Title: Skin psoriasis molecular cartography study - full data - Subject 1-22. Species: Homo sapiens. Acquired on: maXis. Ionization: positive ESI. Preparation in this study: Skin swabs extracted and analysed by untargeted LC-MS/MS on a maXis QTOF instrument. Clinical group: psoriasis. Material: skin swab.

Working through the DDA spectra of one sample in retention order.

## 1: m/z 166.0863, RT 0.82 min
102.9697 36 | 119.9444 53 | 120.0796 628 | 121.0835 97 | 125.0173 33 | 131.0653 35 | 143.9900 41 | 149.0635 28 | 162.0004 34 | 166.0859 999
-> Composition C9H12NO2+; not identified further. Estimated probability 1.00.
Peaks:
  120.0796: C8H10N+ (loss of CH2O2)
  166.0859: C9H12NO2+ precursor
Possible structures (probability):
  Cinnamic acid, O=C(O)C=Cc1ccccc1 as [M+NH4]+ (0.30)
  Phenylalanine, NC(Cc1ccccc1)C(=O)O as [M+H]+ (0.06)
  other (0.64)

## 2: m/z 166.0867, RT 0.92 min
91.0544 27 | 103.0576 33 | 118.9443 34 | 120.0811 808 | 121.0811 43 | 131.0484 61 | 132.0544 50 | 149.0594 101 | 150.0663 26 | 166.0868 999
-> C9H11NO2, seen as [M+H]+; assigned to Phenylalanine, NC(Cc1ccccc1)C(=O)O. Estimated probability 0.91.
Peaks:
  120.0811: C8H10N+ phenylalanine immonium
  131.0484: C9H7O+ (loss of H2O + NH3)
  149.0594: C9H9O2+ (loss of NH3)
  166.0868: C9H12NO2+ precursor
Possible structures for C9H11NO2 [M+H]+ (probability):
  Phenylalanine, NC(Cc1ccccc1)C(=O)O (0.91)
  other (0.09)

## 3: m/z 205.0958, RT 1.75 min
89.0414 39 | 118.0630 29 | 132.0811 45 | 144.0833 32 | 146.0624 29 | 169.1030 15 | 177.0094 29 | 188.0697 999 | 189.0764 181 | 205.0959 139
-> C11H12N2O2, seen as [M+H]+; assigned to Tryptophan, NC(Cc1c[nH]c2ccccc12)C(=O)O. Estimated probability 0.91.
Peaks:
  132.0811: C9H10N+ (piece *Cc1c[nH]c2ccccc12)
  188.0697: C11H10NO2+ (loss of NH3)
  205.0959: C11H13N2O2+ precursor
Possible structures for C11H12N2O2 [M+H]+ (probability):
  Tryptophan, NC(Cc1c[nH]c2ccccc12)C(=O)O (0.91)
  other (0.09)

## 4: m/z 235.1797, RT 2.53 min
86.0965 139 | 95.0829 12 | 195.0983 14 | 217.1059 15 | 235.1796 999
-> Likely formula C14H22N2O ([M+H]+, ion C14H23N2O+). Estimated probability 0.95.
Peaks:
  86.0965: C5H12N+
  235.1796: C14H23N2O+ precursor

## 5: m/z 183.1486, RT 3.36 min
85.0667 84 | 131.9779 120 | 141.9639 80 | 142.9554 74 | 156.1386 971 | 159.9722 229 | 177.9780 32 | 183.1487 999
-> Likely formula C10H18N2O ([M+H]+, ion C10H19N2O+). Estimated probability 0.91.
Peaks:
  156.1386: C9H18NO+ (loss of HCN)
  183.1487: C10H19N2O+ precursor

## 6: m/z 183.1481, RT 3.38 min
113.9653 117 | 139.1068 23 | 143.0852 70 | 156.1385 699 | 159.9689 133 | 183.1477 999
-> Likely formula C10H18N2O ([M+H]+, ion C10H19N2O+). Estimated probability 0.97.
Peaks:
  156.1385: C9H18NO+ (loss of HCN)
  183.1477: C10H19N2O+ precursor

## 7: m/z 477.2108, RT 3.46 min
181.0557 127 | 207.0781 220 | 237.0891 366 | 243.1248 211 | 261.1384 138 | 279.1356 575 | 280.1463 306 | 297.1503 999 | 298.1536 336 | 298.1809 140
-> Composition C25H33O9+; not identified further. Estimated probability 0.93.
Peaks:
  237.0891: C16H13O2+
  279.1356: C19H19O2+
  280.1463: C19H20O2+•
  297.1503: C19H21O3+

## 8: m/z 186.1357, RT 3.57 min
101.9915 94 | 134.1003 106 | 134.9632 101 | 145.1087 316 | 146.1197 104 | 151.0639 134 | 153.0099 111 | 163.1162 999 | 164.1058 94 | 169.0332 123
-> No confident match or formula.

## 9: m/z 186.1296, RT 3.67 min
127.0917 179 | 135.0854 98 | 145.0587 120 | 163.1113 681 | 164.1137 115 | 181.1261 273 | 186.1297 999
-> No annotation.

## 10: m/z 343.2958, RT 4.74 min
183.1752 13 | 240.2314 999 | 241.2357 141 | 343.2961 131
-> Composition C19H39N2O3+; not identified further. Estimated probability 1.00.
Peaks:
  240.2314: C15H30NO+
  343.2961: C19H39N2O3+ precursor

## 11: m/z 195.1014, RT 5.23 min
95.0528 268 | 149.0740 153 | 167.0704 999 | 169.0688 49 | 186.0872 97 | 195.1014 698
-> Likely formula C11H14O3 ([M+H]+, ion C11H15O3+). Estimated probability 0.91.
Peaks:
  167.0704: C9H11O3+ (loss of C2H4)
  195.1014: C11H15O3+ precursor
Possible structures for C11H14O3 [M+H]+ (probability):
  ethyl 3-oxobicyclo[2.2.2]oct-4-ene-2-carboxylate, CCOC(=O)C1C(=O)C2=CCC1CC2 (0.15)
  ethyl 3-oxobicyclo[2.2.2]oct-5-ene-2-carboxylate, CCOC(=O)C1C(=O)C2C=CC1CC2 (0.06)
  3-ethoxy-5-ethylbenzoic acid, CCOc1cc(CC)cc(C(=O)O)c1 (0.03)
  other (0.76)

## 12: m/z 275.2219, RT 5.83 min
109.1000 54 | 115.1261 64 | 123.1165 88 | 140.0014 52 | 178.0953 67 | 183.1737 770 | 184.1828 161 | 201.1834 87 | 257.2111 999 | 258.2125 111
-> Lipid MG 12:0 (C15H30O4, [M+H]+); chains and positions are not fixed. Estimated probability 0.90.
Peaks:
  109.1000: C8H13+
  123.1165: C9H15+
  183.1737: C12H23O+ (loss of C3H8O3)
  201.1834: C12H25O2+ (loss of C3H6O2)
  257.2111: C15H29O3+ (loss of H2O)

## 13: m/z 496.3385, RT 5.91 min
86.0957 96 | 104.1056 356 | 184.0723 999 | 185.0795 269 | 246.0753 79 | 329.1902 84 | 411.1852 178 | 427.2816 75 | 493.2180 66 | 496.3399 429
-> lysophosphatidylcholine; LPC 16:0; C24H50NO7P; [M+H]+.
Peaks:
  86.0957: C5H12N+
  184.0723: C5H15NO4P+
  185.0795: C9H13O4+
  427.2816: C20H44O7P+ (loss of C4H7N)
  496.3399: C24H51NO7P+ precursor

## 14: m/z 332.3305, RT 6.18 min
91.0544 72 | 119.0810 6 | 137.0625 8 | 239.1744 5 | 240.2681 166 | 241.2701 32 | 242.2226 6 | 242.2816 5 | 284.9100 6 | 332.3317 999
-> Benzyl-dimethyl-tetradecylammonium, CCCCCCCCCCCCCC[N+](C)(C)Cc1ccccc1 or a close isomer (C23H42N, [M]+). Estimated probability 0.96.
Peaks:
  91.0544: C7H7+
  240.2681: C16H34N+ (loss of C7H8)
  332.3317: C23H42N+ precursor
Possible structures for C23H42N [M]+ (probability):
  Benzyl-dimethyl-tetradecylammonium, CCCCCCCCCCCCCC[N+](C)(C)Cc1ccccc1 (0.96)
  other (0.04)

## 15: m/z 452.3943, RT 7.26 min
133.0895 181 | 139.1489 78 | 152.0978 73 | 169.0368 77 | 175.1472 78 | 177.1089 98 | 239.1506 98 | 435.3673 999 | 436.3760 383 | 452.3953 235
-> Likely formula C24H50O6 ([M+NH4]+, ion C24H54NO6+). Likely class: Organooxygen compounds. Estimated probability 0.93.
Peaks:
  139.1489: C10H19+
  175.1472: C13H19+
  435.3673: C24H51O6+ (loss of NH3)
  452.3953: C24H54NO6+ precursor
Possible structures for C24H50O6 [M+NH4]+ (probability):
  CCCCCCCCCCCCCCOCCOCCOCCOCCOCCO (0.52)
  other (0.48)

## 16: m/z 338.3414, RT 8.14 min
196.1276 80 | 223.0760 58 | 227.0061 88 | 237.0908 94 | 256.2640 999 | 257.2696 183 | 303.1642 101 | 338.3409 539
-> Composition C22H44NO+; not identified further. Estimated probability 0.92.
Peaks:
  256.2640: C16H34NO+ (loss of C6H10)
  338.3409: C22H44NO+ precursor
Possible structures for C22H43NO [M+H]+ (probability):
  N-cyclohexylhexadecanamide, CCCCCCCCCCCCCCCC(=O)NC1CCCCC1 (0.26)
  other (0.74)
